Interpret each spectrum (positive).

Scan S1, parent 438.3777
strong (>30%): 133.0859 89.0600 57.0705 [C4H9+]
medium (5-30%): 291.6777 239.1490 [C10H23O6+] 180.0808 122.0271 85.1014 [C6H13+] 83.0618 71.0861 [C5H11+]
Which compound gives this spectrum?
Likely formula C23H48O6 ([M+NH4]+, ion C23H52NO6+). RT = 613 s.
Structure candidates for C23H48O6 [M+NH4]+, most likely first: 2-[2-[2-[2-(2-tridecoxyethoxy)ethoxy]ethoxy]ethoxy]ethanol, CCCCCCCCCCCCCOCCOCCOCCOCCOCCO (0.28) | not listed (0.72)

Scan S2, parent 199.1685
strong (>30%): 111.1168 [C8H15+] 74.0969 69.0704 [C5H9+]
medium (5-30%): 114.9714 100.0759
weak (<5%): 184.2213 158.1531 148.8129 128.9507 117.9590 107.0854 96.9611 67.0546 57.0703 55.0547
Best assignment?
Likely formula C12H22O2 ([M+H]+, ion C12H23O2+). RT = 619 s

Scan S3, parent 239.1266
strong (>30%): 163.0744 [C10H11O2+] 105.0334 [C7H5O+] 59.0497 [C3H7O+]
medium (5-30%): 103.0754 [C5H11O2+] 90.0205 89.0608 69.0317
Which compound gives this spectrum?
Likely formula C13H18O4 ([M+H]+, ion C13H19O4+). RT = 622 s.
Structure candidates for C13H18O4 [M+H]+, most likely first: 2-[2-(2-methoxyethoxy)ethoxy]-1-phenylethanone, COCCOCCOCC(=O)c1ccccc1 (0.14) | 1-(2-hydroxypropoxy)propan-2-yl benzoate, CC(O)COCC(C)OC(=O)c1ccccc1 (0.09) | not listed (0.77)

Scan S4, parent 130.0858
strong (>30%): 130.0860 [C6H12NO2+ precursor] 115.9640 113.9634 89.0600 [C4H9O2+] 88.0760 [C4H10NO+] 87.0042 84.0811 [C5H10N+]
medium (5-30%): 112.9668 102.0132 97.0097 88.1121 88.0046 84.0445 [C4H6NO+] 74.0968 [C4H12N+] 73.0651 [C4H9O+]
What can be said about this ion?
The ion is C6H12NO2+. RT = 622 s

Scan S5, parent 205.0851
strong (>30%): 149.0228 [C8H5O3+]
medium (5-30%): 87.0443 [C4H7O2+] 57.0704 [C4H9+]
weak (<5%): 150.0258 149.1317 121.1013 [C9H13+] 109.1013 94.8725 81.9905
Identity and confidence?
The ion is C12H13O3+. RT = 623 s

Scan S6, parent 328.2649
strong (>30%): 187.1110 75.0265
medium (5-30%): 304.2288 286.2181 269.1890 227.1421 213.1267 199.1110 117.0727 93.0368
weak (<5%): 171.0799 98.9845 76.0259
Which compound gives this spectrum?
Unknown. RT = 623 s

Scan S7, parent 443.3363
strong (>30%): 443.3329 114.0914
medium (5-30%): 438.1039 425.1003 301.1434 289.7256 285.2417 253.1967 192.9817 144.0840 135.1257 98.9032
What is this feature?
Unknown. RT = 625 s

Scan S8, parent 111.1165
strong (>30%): 69.0704 [C5H9+]
medium (5-30%): 93.0702 88.0048 67.0547 [C5H7+] 55.0549 [C4H7+]
weak (<5%): 59.9162 57.0846
Annotation?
The ion is C8H15+. Possibly formed in the source. RT = 626 s

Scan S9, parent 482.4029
strong (>30%): 133.0853 89.0599
medium (5-30%): 177.1113 85.1013 [C6H13+] 71.0860 [C5H11+] 57.0705 [C4H9+]
weak (<5%): 399.3148 283.1740 239.1478 223.9298 195.1221 90.0633 75.0232 68.9442
Identity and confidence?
Likely formula C25H52O7 ([M+NH4]+, ion C25H56NO7+). RT = 626 s.
Structure candidates for C25H52O7 [M+NH4]+, most likely first: CCCCCCCCCCCCCOCCOCCOCCOCCOCCOCCO (0.30) | CC(C)CCCCCCCCCCOCCOCCOCCOCCOCCOCCO (0.11) | not listed (0.59)

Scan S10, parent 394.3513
strong (>30%): 195.1220 [C8H19O5+] 133.0855 89.0599 57.0705 [C4H9+]
medium (5-30%): 151.0967 [C6H15O4+] 85.1015 [C6H13+] 71.0860 [C5H11+]
weak (<5%): 196.1253 177.1116 90.0632 70.0528
What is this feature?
Likely formula C21H44O5 ([M+NH4]+, ion C21H48NO5+). RT = 626 s.
Structure candidates for C21H44O5 [M+NH4]+, most likely first: 2-[2-[2-(2-tridecoxyethoxy)ethoxy]ethoxy]ethanol, CCCCCCCCCCCCCOCCOCCOCCOCCO (0.30) | 2-[2-[2-[2-(11-methyldodecoxy)ethoxy]ethoxy]ethoxy]ethanol, CC(C)CCCCCCCCCCOCCOCCOCCOCCO (0.05) | not listed (0.65)

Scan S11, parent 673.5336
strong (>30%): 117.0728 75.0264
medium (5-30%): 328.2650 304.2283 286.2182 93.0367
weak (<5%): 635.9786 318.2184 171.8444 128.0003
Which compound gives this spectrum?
Unknown. RT = 629 s

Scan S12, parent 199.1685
strong (>30%): 111.1166 [C8H15+] 74.0969 69.0704 [C5H9+]
weak (<5%): 121.1004 117.9599 100.0759 83.0855 [C6H11+] 81.0702 78.0765 55.0547 [C4H7+]
Identity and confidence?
Likely formula C12H22O2 ([M+H]+, ion C12H23O2+). RT = 630 s

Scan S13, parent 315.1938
strong (>30%): 315.1940 [C20H27O3+ precursor] 187.1110 [C13H15O+]
medium (5-30%): 269.1892 [C19H25O+] 227.1422 [C16H19O+] 199.1112 [C14H15O+] 92.0578 91.0543
weak (<5%): 280.2366 253.1938 188.1146 171.0805 [C12H11O+] 157.1001 150.0259 149.0229 147.0803 [C10H11O+] 145.0641 [C10H9O+] 117.0697 95.0856 66.0921 59.9296
What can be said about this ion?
C20H26O3, [M+H]+: 1,4a-dimethyl-9-oxo-7-propan-2-yl-3,4,10,10a-tetrahydro-2H-phenanthrene-1-carboxylic acid or an isomer (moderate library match). CC(C)c1ccc2c(c1)C(=O)CC1C(C)(C(=O)O)CCCC21C. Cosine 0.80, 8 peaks. RT = 631 s

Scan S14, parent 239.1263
strong (>30%): 163.0746 [C10H11O2+] 105.0334 [C7H5O+] 59.0497 [C3H7O+]
medium (5-30%): 229.9219 149.0593 [C9H9O2+] 103.0755 [C5H11O2+] 95.0854 [C7H11+] 62.9130
weak (<5%): 89.0597 [C4H9O2+]
Best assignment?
Likely formula C13H18O4 ([M+H]+, ion C13H19O4+). RT = 632 s.
Structure candidates for C13H18O4 [M+H]+, most likely first: 2-[2-(2-methoxyethoxy)ethoxy]-1-phenylethanone, COCCOCCOCC(=O)c1ccccc1 (0.14) | 1-(2-hydroxypropoxy)propan-2-yl benzoate, CC(O)COCC(C)OC(=O)c1ccccc1 (0.09) | not listed (0.77)

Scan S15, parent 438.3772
strong (>30%): 133.0856 89.0600
medium (5-30%): 239.1488 [C10H23O6+] 71.0861 [C5H11+] 57.0707 [C4H9+]
weak (<5%): 304.7673 250.0881 177.1118 129.8615 122.9078 85.1016 [C6H13+] 72.9190
Best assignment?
Likely formula C23H48O6 ([M+NH4]+, ion C23H52NO6+). Likely class: Organooxygen compounds. RT = 635 s.
Structure candidates for C23H48O6 [M+NH4]+, most likely first: 2-[2-[2-[2-(2-tridecoxyethoxy)ethoxy]ethoxy]ethoxy]ethanol, CCCCCCCCCCCCCOCCOCCOCCOCCOCCO (0.30) | not listed (0.70)

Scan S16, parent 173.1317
strong (>30%): 173.1318 [C13H17+ precursor] 131.0851 [C10H11+]
medium (5-30%): 109.1011 [C8H13+] 67.0546 [C5H7+]
weak (<5%): 132.0884 111.9775 100.1120 64.0215
Identity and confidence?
The ion is C13H17+. RT = 636 s

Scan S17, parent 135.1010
strong (>30%): 73.0653 [C4H9O+]
medium (5-30%): 89.0600 [C4H9O2+]
weak (<5%): 117.0910 74.0686 59.0497
What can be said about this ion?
The ion is C6H15O3+. RT = 636 s

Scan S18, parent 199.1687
strong (>30%): 111.1167 [C8H15+] 74.0968 69.0704 [C5H9+]
medium (5-30%): 158.1534 117.9594 100.0758 93.0700 [C7H9+] 83.0858 [C6H11+]
weak (<5%): 191.9007 136.9444 124.8591 117.0693 97.0426 70.0679
Annotation?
Likely formula C12H22O2 ([M+H]+, ion C12H23O2+). RT = 640 s

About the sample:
Organisms in the study include: Bacteria, Fungi
Instrument: Q Exactive Plus
Setting: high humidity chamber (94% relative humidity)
Material: building material coupon swab
Project: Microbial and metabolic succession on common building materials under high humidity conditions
Tags: metabolomics, built environment
